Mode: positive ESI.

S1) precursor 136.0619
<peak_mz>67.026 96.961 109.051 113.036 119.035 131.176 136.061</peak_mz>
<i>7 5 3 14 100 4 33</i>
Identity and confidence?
Ion formula C5H6N5+; adduct and structure open. Retention 1.7 min. Energy setting: 15.
Fragment ions: 136.061 C5H6N5+ precursor; 119.035 C5H3N4+ (NH3 lost)

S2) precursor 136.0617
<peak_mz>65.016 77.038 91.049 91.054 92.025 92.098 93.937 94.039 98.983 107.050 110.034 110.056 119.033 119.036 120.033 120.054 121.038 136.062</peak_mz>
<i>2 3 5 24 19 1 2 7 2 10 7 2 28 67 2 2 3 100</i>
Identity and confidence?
Ion formula C5H6N5+; adduct and structure open. May be an in-source fragment. Retention 0.9 min. Energy setting: 15.
Fragment ions: 136.062 C5H6N5+ precursor; 119.036 C5H3N4+ (NH3 lost); 94.039 C4H4N3+ (CH2N2 lost); 92.025 C4H2N3+ (CH4N2 lost)

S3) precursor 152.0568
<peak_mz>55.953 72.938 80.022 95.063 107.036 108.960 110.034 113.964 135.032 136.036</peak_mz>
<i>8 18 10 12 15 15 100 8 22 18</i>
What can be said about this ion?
Ion formula C5H6N5O+; adduct and structure open. Retention 1.5 min. Energy setting: 15.
Fragment ions: 110.034 C4H4N3O+ (CH2N2 lost); 107.036 C4H3N4+ (CH3NO lost)

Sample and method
Mass spectrometer: Waters SYNAPT G2-S
